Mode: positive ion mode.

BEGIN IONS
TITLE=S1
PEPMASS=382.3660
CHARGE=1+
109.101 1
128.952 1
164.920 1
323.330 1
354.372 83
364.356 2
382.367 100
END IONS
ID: Likely formula C24H47NO2 ([M+H]+, ion C24H48NO2+). (p = 0.72). Observed at 1929 s.
Peak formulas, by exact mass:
382.367 = precursor
354.372 = C23H48NO+ (loss of CO)

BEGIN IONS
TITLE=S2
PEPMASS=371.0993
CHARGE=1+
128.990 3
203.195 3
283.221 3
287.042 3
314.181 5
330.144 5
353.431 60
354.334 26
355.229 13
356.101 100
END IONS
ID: Unassigned. Observed at 2140 s.

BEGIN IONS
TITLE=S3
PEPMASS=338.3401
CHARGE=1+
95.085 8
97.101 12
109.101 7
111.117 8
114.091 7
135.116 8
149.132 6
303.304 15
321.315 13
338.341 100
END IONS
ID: Likely formula C22H43NO ([M+H]+, ion C22H44NO+). Likely class: Fatty Acyls. (p = 0.96). Observed at 2306 s.
Peak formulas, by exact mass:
338.341 = precursor
321.315 = C22H41O+ (loss of NH3)
303.304 = C22H39+ (loss of H2O + NH3)
149.132 = C11H17+ (loss of C11H27NO)
135.116 = C10H15+
114.091 = C6H12NO+
111.117 = C8H15+
109.101 = C8H13+
97.101 = C7H13+
95.085 = C7H11+

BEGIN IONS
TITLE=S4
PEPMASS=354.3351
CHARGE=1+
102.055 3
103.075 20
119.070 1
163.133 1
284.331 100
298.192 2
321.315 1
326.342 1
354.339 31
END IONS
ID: Likely formula C22H43NO2 ([M+H]+, ion C22H44NO2+). (p = 0.73). Observed at 2381 s.
Peak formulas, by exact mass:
354.339 = precursor
284.331 = C19H42N+ (loss of C3H2O2)
103.075 = C5H11O2+

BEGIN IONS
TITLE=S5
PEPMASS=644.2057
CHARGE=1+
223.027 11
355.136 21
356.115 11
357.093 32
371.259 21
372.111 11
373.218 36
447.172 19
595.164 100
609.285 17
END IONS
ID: No annotation. Observed at 2539 s.

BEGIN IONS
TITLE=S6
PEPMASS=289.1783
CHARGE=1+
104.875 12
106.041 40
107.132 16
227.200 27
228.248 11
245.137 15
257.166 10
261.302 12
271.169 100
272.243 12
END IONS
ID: The ion is C18H25O3+. (p = 0.99). Observed at 2788 s.
Chance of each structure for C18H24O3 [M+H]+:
7alpha-hydroxy-17beta-estradiol, CC12CCC3c4ccc(O)cc4CC(O)C3C1CCC2O, p=9%
CC12CC(O)C3C4CCC(=O)C=C4CCC3C1CCC2=O, p=5%
Cc1cc2c(cc1O)C13CCCC(C)(C)C1C(OC3)C2O, p=4%
something else, p=82%
Peak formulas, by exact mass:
271.169 = C18H23O2+ (loss of H2O)
106.041 = C7H6O+•

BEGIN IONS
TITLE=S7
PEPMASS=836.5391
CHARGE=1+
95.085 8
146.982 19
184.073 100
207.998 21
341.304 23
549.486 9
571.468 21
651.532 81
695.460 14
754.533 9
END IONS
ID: Likely formula C46H78NO10P ([M+H]+, ion C46H79NO10P+). Likely class: Glycerophospholipids. (p = 0.95). Observed at 3100 s.
Peak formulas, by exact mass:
549.486 = C35H65O4+
341.304 = C21H41O3+
184.073 = C5H15NO4P+
95.085 = C7H11+

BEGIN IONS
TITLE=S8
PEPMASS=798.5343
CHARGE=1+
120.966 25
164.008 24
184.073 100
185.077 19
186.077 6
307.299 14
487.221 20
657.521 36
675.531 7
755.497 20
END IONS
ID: The ion is C45H78NNaO7P+. Likely class: Glycerophospholipids. (p = 0.94). Observed at 3465 s.
Peak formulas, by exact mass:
755.497 = C43H73NaO7P+ (loss of C2H5N)
487.221 = C25H37NaO6P+
307.299 = C21H39O+
164.008 = C2H8NNaO4P+

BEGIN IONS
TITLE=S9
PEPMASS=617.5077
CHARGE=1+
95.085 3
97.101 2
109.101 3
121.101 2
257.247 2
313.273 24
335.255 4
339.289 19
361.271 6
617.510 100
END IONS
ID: Tentative composition C37H70NaO5+. Observed at 3675 s.
Peak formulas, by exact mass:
617.510 = precursor
361.271 = C21H38NaO3+
339.289 = C21H39O3+
335.255 = C19H36NaO3+
313.273 = C19H37O3+
257.247 = C16H33O2+
121.101 = C9H13+
109.101 = C8H13+
97.101 = C7H13+
95.085 = C7H11+

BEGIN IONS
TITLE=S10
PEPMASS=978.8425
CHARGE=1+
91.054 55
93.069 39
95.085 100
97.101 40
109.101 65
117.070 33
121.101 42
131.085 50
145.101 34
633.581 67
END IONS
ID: Likely formula C63H108O6 ([M+NH4]+, ion C63H112NO6+). Likely class: Glycerolipids. (p = 0.97). Observed at 4305 s.
Peak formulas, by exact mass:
633.581 = C41H77O4+
145.101 = C11H13+
131.085 = C10H11+
121.101 = C9H13+
117.070 = C9H9+
109.101 = C8H13+
97.101 = C7H13+
95.085 = C7H11+
93.069 = C7H9+
91.054 = C7H7+

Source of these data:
Organism: Homo sapiens
MS platform: LTQ Orbitrap Velos
Material: Calu-3 2B4 cells
Time: 0 hours
Treatment: MERS-CoV expressing RFP infection
Method: lipidomics, positive mode
Study: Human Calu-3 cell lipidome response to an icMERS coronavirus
